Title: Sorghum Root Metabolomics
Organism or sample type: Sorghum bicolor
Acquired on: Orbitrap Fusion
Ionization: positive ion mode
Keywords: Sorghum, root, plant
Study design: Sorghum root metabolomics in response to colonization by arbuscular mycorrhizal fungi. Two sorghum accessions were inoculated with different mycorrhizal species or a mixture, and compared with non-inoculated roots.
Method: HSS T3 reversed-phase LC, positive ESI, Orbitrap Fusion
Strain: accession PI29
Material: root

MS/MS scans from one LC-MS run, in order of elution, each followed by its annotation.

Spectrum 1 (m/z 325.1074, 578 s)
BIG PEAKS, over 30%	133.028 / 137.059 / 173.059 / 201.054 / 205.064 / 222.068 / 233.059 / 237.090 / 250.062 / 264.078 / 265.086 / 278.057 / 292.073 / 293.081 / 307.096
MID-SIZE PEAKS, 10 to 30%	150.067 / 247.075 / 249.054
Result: Composition C19H17O5+; not identified further. Estimated probability 1.00.

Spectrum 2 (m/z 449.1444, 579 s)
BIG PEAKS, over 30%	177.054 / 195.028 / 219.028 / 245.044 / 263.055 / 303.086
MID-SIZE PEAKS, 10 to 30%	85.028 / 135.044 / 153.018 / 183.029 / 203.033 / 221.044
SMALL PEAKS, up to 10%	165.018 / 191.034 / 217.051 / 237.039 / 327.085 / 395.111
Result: Ion C22H25O10+, likely [M+H]+ of C22H24O10; structure open. Estimated probability 0.99.

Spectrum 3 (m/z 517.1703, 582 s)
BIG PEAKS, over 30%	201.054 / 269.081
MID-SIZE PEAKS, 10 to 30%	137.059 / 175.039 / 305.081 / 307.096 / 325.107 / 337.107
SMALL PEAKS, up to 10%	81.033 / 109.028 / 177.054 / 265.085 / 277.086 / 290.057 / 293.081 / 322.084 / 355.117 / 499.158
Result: Composition C26H29O11+; not identified further. Estimated probability 0.96.

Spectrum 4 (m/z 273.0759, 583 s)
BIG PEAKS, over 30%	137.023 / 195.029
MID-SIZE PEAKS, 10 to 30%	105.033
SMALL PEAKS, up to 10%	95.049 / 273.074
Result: Ion C15H13O5+, likely [M+H]+ of C15H12O5; structure open. Estimated probability 1.00.
Ranked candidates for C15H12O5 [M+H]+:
2-(4-benzoyl-3-hydroxyphenoxy)acetic acid, O=C(O)COc1ccc(C(=O)c2ccccc2)c(O)c1 (in silico): 0.18
1-(2-benzoyl-3,5-dihydroxyphenyl)-2-hydroxyethanone, O=C(CO)c1cc(O)cc(O)c1C(=O)c1ccccc1: 0.11
other: 0.71

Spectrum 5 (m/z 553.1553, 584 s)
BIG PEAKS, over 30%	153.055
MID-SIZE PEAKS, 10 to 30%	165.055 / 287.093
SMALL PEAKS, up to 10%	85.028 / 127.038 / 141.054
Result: Composition C25H29O14+; not identified further. Class: Flavonoids. Estimated probability 1.00.

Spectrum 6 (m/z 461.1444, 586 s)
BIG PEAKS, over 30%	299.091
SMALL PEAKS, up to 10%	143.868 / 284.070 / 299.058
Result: Composition C23H25O10+; not identified further. Estimated probability 0.99.

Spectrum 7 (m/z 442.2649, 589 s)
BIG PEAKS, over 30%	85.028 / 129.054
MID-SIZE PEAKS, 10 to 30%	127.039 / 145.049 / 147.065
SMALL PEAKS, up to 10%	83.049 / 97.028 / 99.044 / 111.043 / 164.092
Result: Ion C19H40NO10+, likely [M+NH4]+ of C19H36O10; structure open. Class: Fatty Acyls. Estimated probability 0.99.

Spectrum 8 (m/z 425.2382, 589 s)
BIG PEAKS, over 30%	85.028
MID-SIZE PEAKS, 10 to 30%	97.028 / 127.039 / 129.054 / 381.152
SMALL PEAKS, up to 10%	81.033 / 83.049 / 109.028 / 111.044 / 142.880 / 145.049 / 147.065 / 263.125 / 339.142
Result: Ion C19H37O10+, likely [M+H]+ of C19H36O10; structure open. Estimated probability 0.95.

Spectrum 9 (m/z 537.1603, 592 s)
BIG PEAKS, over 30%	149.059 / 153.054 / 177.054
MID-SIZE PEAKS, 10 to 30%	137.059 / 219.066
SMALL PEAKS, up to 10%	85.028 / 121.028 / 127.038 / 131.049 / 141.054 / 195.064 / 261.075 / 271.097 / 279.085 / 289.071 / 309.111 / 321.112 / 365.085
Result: Ion C25H29O13+, likely [M+H]+ of C25H28O13; structure open. Estimated probability 0.92.

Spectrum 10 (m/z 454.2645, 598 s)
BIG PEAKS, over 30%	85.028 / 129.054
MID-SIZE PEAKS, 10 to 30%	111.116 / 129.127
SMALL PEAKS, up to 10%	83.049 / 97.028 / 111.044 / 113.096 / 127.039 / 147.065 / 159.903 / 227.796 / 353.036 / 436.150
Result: Ion C20H40NO10+, likely [M+NH4]+ of C20H36O10; structure open. Estimated probability 0.99.
Ranked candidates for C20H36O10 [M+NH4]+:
C=CC(CCCCC)OC1OC(COC2OC(C)C(O)C(O)C2O)C(O)C(O)C1O: 0.19
other: 0.81

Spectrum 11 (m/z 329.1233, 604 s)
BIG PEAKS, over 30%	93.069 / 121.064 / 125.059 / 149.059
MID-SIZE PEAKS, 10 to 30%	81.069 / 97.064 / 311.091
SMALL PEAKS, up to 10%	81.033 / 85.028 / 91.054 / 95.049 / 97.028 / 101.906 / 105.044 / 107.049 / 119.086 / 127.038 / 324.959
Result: Composition C15H21O8+; not identified further. Class: Prenol lipids. Estimated probability 1.00.
Ranked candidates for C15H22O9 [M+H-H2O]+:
aucubin, OCC1=CC(O)C2C=COC(OC3OC(CO)C(O)C(O)C3O)C12: 0.49
other: 0.51

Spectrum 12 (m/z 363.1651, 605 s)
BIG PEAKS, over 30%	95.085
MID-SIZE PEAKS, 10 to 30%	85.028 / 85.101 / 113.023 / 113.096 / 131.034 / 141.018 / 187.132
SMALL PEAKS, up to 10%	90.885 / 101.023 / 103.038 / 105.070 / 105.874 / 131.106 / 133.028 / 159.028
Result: Composition C16H27O9+; not identified further. Estimated probability 1.00.

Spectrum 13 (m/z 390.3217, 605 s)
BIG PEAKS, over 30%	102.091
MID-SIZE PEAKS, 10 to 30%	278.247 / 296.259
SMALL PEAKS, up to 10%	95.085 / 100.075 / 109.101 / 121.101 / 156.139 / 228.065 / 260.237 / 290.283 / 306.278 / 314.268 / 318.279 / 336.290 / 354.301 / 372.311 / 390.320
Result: Ion C21H44NO5+, likely [M+H]+ of C21H43NO5; structure open. Estimated probability 0.81.

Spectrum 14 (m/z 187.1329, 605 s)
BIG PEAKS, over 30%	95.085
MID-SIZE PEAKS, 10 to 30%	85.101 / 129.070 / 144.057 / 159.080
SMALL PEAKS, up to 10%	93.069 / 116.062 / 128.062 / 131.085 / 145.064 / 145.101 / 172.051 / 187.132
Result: Composition C10H19O3+; not identified further. Estimated probability 0.99.

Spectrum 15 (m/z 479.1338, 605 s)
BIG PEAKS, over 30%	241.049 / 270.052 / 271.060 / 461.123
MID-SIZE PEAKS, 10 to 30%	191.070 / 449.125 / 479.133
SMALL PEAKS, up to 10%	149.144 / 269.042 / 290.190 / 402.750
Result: Ion C26H23O9+, likely [M+H]+ of C26H22O9; structure open. Estimated probability 0.99.
Ranked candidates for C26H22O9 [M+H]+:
COc1cc(C2Oc3ccc4c(=O)c(-c5ccc(O)cc5)coc4c3OC2CO)cc(OC)c1O (in silico): 0.05
COc1cc(C2Oc3cc(O)c4c(=O)cc(-c5ccccc5)oc4c3OC2CO)cc(OC)c1O (in silico): 0.05
COc1cc(C2Oc3cc4oc(-c5ccccc5)cc(=O)c4c(O)c3OC2CO)cc(OC)c1O (in silico): 0.04
COc1cc(C2Oc3ccc(C=C4Oc5cc(O)ccc5C4=O)cc3OC2CO)cc(OC)c1O: 0.03
COc1cc(C2Oc3cc4oc(-c5ccc(O)cc5)cc(=O)c4cc3OC2CO)cc(OC)c1O (in silico): 0.03
other: 0.80

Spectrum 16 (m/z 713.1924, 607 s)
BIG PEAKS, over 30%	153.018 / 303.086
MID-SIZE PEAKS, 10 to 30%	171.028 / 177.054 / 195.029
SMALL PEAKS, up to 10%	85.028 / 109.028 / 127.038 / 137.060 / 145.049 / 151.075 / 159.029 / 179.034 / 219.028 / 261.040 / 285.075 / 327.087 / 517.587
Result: Composition C31H37O19+; not identified further. Estimated probability 0.98.

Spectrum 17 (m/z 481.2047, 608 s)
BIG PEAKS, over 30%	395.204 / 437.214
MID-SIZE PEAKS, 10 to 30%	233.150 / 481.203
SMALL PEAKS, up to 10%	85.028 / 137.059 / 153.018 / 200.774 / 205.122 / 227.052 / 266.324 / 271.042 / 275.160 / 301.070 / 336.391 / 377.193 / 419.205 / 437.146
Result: Ion C22H34NaO10+, likely [M+Na]+ of C22H34O10; structure open. Estimated probability 0.96.
Ranked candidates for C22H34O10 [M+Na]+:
CC1=CC(=O)CC(C)(C)C1CCC(C)OC1OC(COC(=O)CC(=O)O)C(O)C(O)C1O: 0.35
other: 0.65

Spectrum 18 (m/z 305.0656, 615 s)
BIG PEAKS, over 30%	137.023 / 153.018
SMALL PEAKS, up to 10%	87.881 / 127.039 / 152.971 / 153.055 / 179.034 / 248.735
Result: Ion C15H13O7+, likely [M+H]+ of C15H12O7; structure open. Estimated probability 1.00.

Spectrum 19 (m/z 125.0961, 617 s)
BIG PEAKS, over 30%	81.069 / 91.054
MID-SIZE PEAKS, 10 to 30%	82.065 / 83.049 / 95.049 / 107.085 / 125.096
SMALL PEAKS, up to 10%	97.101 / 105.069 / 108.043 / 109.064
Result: Composition C8H13O+; not identified further. Estimated probability 1.00.

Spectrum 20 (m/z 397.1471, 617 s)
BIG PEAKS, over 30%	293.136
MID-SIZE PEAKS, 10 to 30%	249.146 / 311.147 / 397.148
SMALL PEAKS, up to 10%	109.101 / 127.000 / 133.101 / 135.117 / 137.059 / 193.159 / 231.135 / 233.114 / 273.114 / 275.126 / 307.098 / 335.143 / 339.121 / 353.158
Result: Composition C17H26NaO9+; not identified further. May be an in-source fragment. Estimated probability 1.00.

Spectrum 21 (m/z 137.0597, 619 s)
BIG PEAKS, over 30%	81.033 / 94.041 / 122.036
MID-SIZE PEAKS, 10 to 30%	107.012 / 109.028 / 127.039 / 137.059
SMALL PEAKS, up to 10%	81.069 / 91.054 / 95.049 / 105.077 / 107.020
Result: Composition C8H9O2+; not identified further. May be an in-source fragment. Estimated probability 1.00.

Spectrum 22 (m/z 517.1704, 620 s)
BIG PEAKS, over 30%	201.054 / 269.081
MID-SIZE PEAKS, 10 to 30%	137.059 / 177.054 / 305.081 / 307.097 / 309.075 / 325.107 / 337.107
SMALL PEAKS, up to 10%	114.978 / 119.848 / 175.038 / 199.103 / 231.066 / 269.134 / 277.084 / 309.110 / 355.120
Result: Composition C26H29O11+; not identified further. Estimated probability 0.96.

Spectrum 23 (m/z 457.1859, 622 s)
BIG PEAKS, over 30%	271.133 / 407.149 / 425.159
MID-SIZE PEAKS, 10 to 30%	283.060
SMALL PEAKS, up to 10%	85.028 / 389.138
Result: Composition C25H29O8+; not identified further. Estimated probability 0.97.

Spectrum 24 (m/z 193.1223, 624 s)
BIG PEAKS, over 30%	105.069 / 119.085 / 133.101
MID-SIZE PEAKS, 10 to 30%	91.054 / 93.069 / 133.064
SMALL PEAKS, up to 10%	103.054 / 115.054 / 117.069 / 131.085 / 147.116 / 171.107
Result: Ion C12H17O2+, likely [M+H]+ of C12H16O2; structure open. Estimated probability 0.95.

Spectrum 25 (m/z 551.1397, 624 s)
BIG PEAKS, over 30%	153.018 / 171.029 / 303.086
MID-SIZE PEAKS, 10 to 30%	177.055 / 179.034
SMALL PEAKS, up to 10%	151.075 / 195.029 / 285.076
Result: Ion C25H27O14+, likely [M+H]+ of C25H26O14; structure open. Class: Flavonoids. Estimated probability 0.99.
Ranked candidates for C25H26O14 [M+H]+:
COc1ccc(C2CC(=O)c3c(O)cc(OC4OC(COC(=O)CC(=O)O)C(O)C(O)C4O)cc3O2)cc1O (in silico): 0.19
other: 0.81

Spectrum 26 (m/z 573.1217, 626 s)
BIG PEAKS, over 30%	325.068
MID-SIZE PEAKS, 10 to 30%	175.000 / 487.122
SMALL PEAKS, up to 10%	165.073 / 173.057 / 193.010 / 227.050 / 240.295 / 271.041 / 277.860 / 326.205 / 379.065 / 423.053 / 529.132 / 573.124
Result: Ion C25H26NaO14+, likely [M+Na]+ of C25H26O14; structure open. Estimated probability 0.97.

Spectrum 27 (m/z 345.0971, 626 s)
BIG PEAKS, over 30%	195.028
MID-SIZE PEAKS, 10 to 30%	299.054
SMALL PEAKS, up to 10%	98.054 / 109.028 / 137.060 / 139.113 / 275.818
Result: Composition C18H17O7+; not identified further. Estimated probability 0.96.

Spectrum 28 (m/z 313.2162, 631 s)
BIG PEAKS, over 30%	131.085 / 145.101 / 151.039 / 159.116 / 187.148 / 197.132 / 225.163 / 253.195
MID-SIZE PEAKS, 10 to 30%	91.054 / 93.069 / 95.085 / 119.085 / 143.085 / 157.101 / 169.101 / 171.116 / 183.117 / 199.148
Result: Composition C21H29O2+; not identified further. Estimated probability 1.00.

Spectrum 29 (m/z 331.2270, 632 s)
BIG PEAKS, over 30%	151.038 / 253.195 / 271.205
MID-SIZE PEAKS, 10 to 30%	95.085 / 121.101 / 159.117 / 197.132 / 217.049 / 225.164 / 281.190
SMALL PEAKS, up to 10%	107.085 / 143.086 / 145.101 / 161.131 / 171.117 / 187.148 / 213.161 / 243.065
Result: Composition C21H31O3+; not identified further. Estimated probability 1.00.
